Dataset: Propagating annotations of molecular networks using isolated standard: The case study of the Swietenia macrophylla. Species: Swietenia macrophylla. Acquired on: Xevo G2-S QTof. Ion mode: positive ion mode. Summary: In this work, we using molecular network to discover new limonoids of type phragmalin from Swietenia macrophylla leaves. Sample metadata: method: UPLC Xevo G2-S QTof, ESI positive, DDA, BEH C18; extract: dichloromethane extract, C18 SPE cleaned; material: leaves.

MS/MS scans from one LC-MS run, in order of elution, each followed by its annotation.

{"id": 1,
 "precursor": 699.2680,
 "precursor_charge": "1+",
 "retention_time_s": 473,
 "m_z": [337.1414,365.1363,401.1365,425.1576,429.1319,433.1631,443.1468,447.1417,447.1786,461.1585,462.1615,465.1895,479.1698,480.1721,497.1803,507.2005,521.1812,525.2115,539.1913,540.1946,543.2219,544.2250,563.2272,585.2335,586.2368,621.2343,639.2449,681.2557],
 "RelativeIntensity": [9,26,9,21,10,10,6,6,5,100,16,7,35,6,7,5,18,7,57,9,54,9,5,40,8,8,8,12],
 "assignment": ["","","","","","","","","","C27H25O7+","","C27H29O7+","C27H27O8+","","C27H29O9+","C29H31O8+ (loss of C7H12O6)","C29H29O9+ (loss of C7H14O5)","C29H33O9+ (loss of C7H10O5)","C29H31O10+ (loss of C7H12O4)","","C29H35O10+ (loss of C7H8O4)","","C32H35O9+ (loss of C4H8O5)","C31H37O11+ (loss of C5H6O3)","","C34H37O11+ (loss of C2H6O3)","C34H39O12+ (loss of C2H4O2)","C36H41O13+ (loss of H2O)"]}
Interpretation: C36H43O14+; most likely C36H42O14 as [M+H]+. No structure assigned. Confidence 0.98.

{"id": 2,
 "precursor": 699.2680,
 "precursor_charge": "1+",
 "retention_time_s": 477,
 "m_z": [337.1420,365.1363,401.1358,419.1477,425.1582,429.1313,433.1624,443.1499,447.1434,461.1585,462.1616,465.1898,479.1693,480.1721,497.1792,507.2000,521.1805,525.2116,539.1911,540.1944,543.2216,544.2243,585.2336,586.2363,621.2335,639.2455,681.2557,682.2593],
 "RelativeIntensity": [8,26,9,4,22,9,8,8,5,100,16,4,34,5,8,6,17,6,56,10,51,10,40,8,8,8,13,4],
 "assignment": ["","","","C25H23O6+","","","","C27H23O6+","C26H23O7+","C27H25O7+","","","C27H27O8+","","C27H29O9+","C29H31O8+ (loss of C7H12O6)","C29H29O9+ (loss of C7H14O5)","C29H33O9+ (loss of C7H10O5)","C29H31O10+ (loss of C7H12O4)","","C29H35O10+ (loss of C7H8O4)","","C31H37O11+ (loss of C5H6O3)","","C34H37O11+ (loss of C2H6O3)","C34H39O12+ (loss of C2H4O2)","C36H41O13+ (loss of H2O)",""]}
Interpretation: C36H43O14+; most likely C36H42O14 as [M+H]+. No structure assigned. Confidence 0.98.

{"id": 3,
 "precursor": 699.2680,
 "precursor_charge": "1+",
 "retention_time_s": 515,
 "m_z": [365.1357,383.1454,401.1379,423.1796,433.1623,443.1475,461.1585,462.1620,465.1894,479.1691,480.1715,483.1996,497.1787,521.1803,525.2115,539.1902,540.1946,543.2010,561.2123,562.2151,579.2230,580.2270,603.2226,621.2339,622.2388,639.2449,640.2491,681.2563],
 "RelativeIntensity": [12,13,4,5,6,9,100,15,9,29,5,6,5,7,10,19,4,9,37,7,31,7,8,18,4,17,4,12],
 "assignment": ["","","C25H21O5+","C25H27O6+","","","C27H25O7+","","C27H29O7+","C27H27O8+","","","","C29H29O9+ (loss of C7H14O5)","C29H33O9+ (loss of C7H10O5)","C29H31O10+ (loss of C7H12O4)","","","C32H33O9+ (loss of C4H10O5)","","C32H35O10+ (loss of C4H8O4)","","C34H35O10+ (loss of C2H8O4)","C34H37O11+ (loss of C2H6O3)","","C34H39O12+ (loss of C2H4O2)","",""]}
Interpretation: Best structure, with high confidence: 2-deacetyl-12-acetoxyswietephragmin I, CC=C(C)C(=O)OC1C2(C)CC3(O)C1(O)C1OC4(C)OC15C1=CC(=O)OC(c6ccoc6)C1(C)C(OC(C)=O)CC5(O4)C3(C)C2CC(=O)OC (C36H42O14, [M+H]+). Confidence 1.00.
Structure candidates for C36H42O14 [M+H]+, most likely first: 2-deacetyl-12-acetoxyswietephragmin I, CC=C(C)C(=O)OC1C2(C)CC3(O)C1(O)C1OC4(C)OC15C1=CC(=O)OC(c6ccoc6)C1(C)C(OC(C)=O)CC5(O4)C3(C)C2CC(=O)OC (1.00); other (0.00)

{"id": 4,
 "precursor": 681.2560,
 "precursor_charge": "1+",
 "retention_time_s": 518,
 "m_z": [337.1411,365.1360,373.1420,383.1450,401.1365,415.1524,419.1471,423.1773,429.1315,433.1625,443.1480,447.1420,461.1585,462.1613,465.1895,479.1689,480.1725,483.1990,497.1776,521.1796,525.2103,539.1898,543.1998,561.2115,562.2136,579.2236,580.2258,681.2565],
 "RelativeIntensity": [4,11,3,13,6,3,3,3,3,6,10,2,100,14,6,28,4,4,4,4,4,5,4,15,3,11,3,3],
 "assignment": ["","","","","","","","","","","C27H23O6+","","C27H25O7+","","C27H29O7+","C27H27O8+","","","","C29H29O9+ (loss of C7H12O4)","","C29H31O10+ (loss of C7H10O3)","C32H31O8+ (loss of C4H10O5)","C32H33O9+ (loss of C4H8O4)","","C32H35O10+ (loss of C4H6O3)","","C36H41O13+ precursor"]}
Interpretation: Ion formula C36H41O13+; adduct and structure open. Confidence 0.91.

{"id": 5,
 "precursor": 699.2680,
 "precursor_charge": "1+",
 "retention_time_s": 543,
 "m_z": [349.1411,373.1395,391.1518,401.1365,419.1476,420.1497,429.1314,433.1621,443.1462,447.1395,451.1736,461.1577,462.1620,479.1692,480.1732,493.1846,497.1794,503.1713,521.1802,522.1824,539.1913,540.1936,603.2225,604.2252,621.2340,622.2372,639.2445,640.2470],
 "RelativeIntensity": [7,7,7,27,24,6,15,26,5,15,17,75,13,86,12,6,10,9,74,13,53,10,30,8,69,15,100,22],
 "assignment": ["","","","","","","","","","","","","","C27H27O8+","","C28H29O8+","C27H29O9+","C29H27O8+ (loss of C7H16O6)","C29H29O9+ (loss of C7H14O5)","","C29H31O10+ (loss of C7H12O4)","","C34H35O10+ (loss of C2H8O4)","","C34H37O11+ (loss of C2H6O3)","","C34H39O12+ (loss of C2H4O2)",""]}
Interpretation: C36H43O14+; most likely C36H42O14 as [M+H]+. No structure assigned. Confidence 0.95.

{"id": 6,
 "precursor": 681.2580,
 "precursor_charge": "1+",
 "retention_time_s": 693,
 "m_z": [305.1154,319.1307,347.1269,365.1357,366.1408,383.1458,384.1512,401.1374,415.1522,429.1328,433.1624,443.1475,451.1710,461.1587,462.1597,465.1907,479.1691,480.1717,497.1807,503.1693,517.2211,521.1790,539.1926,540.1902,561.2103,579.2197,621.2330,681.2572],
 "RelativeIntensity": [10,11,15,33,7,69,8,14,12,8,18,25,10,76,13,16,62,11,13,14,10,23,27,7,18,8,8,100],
 "assignment": ["","","C22H19O4+","","","","","C25H21O5+","","C26H21O6+","","","","C27H25O7+","","C27H29O7+","C27H27O8+","","C27H29O9+ (loss of C9H12O4)","C29H27O8+ (loss of C7H14O5)","C31H33O7+ (loss of C5H8O6)","","C29H31O10+ (loss of C7H10O3)","","C32H33O9+ (loss of C4H8O4)","","C34H37O11+ (loss of C2H4O2)","C36H41O13+ precursor"]}
Interpretation: Ion formula C36H41O13+; adduct and structure open. Confidence 0.91.
